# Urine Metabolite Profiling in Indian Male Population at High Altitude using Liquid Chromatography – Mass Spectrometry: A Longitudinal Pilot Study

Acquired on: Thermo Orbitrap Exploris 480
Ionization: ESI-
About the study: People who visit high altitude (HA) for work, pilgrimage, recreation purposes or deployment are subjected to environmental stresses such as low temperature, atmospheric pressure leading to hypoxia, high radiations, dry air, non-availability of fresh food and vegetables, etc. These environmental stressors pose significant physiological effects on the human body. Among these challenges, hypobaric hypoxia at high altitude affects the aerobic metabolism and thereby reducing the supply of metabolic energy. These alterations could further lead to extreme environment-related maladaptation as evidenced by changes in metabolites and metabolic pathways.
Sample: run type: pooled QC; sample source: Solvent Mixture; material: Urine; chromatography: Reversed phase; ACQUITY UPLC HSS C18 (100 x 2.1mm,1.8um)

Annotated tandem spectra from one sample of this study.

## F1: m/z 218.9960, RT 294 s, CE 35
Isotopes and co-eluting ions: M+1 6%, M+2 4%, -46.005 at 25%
139.0396   100 <C7H7O3- loss of SO3> | 218.9960   30 <C7H7O6S- (precursor)> | 79.9570   17 | 124.0161   16 <C6H4O3-•> | 140.0429   7 | 80.9649   4 | 125.0197   1 | 203.9725   1
Ion formula C7H7O6S-; adduct and structure open. Likely class: Organic sulfuric acids and derivatives. Confidence 1.00.

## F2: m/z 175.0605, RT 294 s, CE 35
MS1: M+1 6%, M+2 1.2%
115.0397   100 <C5H7O3- from *C(O)(C(=O)O)C(C)C> | 175.0606   60 <C7H11O5- (precursor)> | 113.0605   39 <C6H9O2- loss of CH2O3> | 85.0656   32 <C5H9O- loss of C2H2O4> | 59.0137   14 <C2H3O2- acetate or sugar cross-ring ion> | 157.0501   12 <C7H9O4- loss of H2O> | 131.0710   8 <C6H11O3- loss of CO2> | 93.0343   5 | 116.0432   4 | 113.0240   4
2-Isopropylmalic acid, C7H12O5, [M-H]-, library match (level 2). SMILES CC(C)C(O)(CC(=O)O)C(=O)O. Class: Lipids and lipid-like molecules / Fatty Acyls.

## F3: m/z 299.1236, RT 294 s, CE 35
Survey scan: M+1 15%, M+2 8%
145.0614   100 <C5H9N2O3-> | 100.0036   13 <C3H2NO3-> | 127.0510   11 <C5H7N2O2-> | 85.0291   8 <C4H5O2-> | 119.0498   8 <C8H7O-> | 109.0655   8 <C7H9O-> | 220.0610   7 <C11H10NO4- loss of C2H9NO2> | 137.0242   5 <C7H5O3-> | 299.1247   5 <C13H19N2O6- (precursor)> | 128.0348   4
Likely formula C13H20N2O6 ([M-H]-, ion C13H19N2O6-). Likely class: Carboxylic acids and derivatives. Confidence 0.99.

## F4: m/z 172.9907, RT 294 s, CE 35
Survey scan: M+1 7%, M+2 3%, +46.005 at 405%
93.0342   100 <C6H5O- from *Oc1ccccc1> | 172.9908   80 <C6H5O4S- (precursor)> | 79.9571   15 | 111.0812   6 | 94.0375   5 | 59.0137   5 <C2H3O2-> | 85.0291   3 | 141.1693   1 | 42.9921   1
C6H6O4S, seen as [M-H]-; assigned to Phenylsulfate, O=S(=O)(O)Oc1ccccc1. Likely class: Organic sulfuric acids and derivatives. Confidence 0.93.
Ranked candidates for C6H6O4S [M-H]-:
  Phenylsulfate, O=S(=O)(O)Oc1ccccc1 0.93
  none of these 0.07

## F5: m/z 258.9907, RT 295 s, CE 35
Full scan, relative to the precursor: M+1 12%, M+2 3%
179.0342   100 <C9H7O4- loss of SO3> | 258.9907   15 <C9H7O7S- (precursor)> | 180.0377   10 | 135.0444   1 | 179.0905   1 | 145.0611   1 | 151.0394   1
Ion formula C9H7O7S-; adduct and structure open. Confidence 1.00.

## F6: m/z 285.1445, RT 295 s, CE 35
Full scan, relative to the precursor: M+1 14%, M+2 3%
145.0614   100 <C5H9N2O3-> | 127.0509   44 <C5H7N2O2-> | 285.1445   36 <C13H21N2O5- (precursor)> | 267.1343   14 <C13H19N2O4- loss of H2O> | 179.1183   13 <C10H15N2O-> | 101.0716   7 <C4H9N2O-> | 128.0351   7 <C5H6NO3-> | 223.1446   6 <C12H19N2O2- loss of CH2O3> | 146.0651   4 | 197.1284   4
Likely formula C13H22N2O5 ([M-H]-, ion C13H21N2O5-). Confidence 0.99.

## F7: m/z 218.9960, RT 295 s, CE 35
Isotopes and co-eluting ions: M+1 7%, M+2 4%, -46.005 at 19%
139.0396   100 <C7H7O3- loss of SO3> | 218.9961   33 <C7H7O6S- (precursor)> | 79.9570   20 | 124.0162   19 <C6H4O3-•> | 140.0429   7 | 80.9649   4 <HO3S->
Ion formula C7H7O6S-; adduct and structure open. Likely class: Organic sulfuric acids and derivatives. Confidence 1.00.

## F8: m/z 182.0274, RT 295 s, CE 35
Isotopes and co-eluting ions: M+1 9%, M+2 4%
182.0274   100 <C8H8NO2S- (precursor)> | 140.0172   7 <C6H6NOS- loss of C2H2O> | 139.0094   2 <C6H5NOS-•> | 58.0297   2 <C2H4NO-> | 149.0480   1 <C8H7NO2-•> | 43.9753   1
Ion formula C8H8NO2S-; adduct and structure open. Confidence 1.00.

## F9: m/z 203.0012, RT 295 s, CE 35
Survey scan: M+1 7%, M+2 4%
123.0448   100 <C7H7O2- loss of SO3> | 203.0012   44 <C7H7O5S- (precursor)> | 79.9570   31 | 108.0213   13 <C6H4O2-•> | 124.0480   7
Likely formula C7H8O5S ([M-H]-, ion C7H7O5S-). Likely class: Organic sulfuric acids and derivatives. Confidence 1.00.
Ranked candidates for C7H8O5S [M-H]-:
  2-Methoxyphenol sulfate, COc1ccccc1OS(=O)(=O)O 0.26
  3-Methoxyphenol sulfate, COc1cccc(OS(=O)(=O)O)c1 0.07
  none of these 0.67

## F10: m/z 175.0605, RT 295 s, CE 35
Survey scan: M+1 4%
115.0397   100 <C5H7O3- loss of C2H4O2> | 175.0605   62 <C7H11O5- (precursor)> | 113.0604   44 <C6H9O2- loss of CH2O3> | 85.0656   36 <C5H9O- loss of C2H2O4> | 59.0136   30 <C2H3O2-> | 129.0918   17 | 157.0501   14 <C7H9O4- loss of H2O> | 93.0343   12 | 85.0292   12 | 131.0709   8 <C6H11O3- loss of CO2>
Level 3: C7H12O5 | [M-H]- | 2-Isopropylmalic acid or isomer | C(C)(C)C(O)(CC(=O)O)C(=O)O. Class: Fatty Acyls.

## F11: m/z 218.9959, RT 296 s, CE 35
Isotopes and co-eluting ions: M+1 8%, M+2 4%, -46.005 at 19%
139.0396   100 <C7H7O3- loss of SO3> | 218.9961   34 <C7H7O6S- (precursor)> | 79.9570   20 | 124.0162   18 <C6H4O3-•> | 140.0430   7 | 80.9648   4 <HO3S-> | 203.9724   2 | 125.0194   1
Ion formula C7H7O6S-; adduct and structure open. Likely class: Organic sulfuric acids and derivatives. Confidence 1.00.

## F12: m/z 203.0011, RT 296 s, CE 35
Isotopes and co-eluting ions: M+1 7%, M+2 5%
123.0448   100 <C7H7O2- loss of SO3> | 203.0012   48 <C7H7O5S- (precursor)> | 79.9570   32 | 108.0213   16 <C6H4O2-•> | 124.0481   7 | 187.9775   1
Ion formula C7H7O5S-; adduct and structure open. Confidence 1.00.
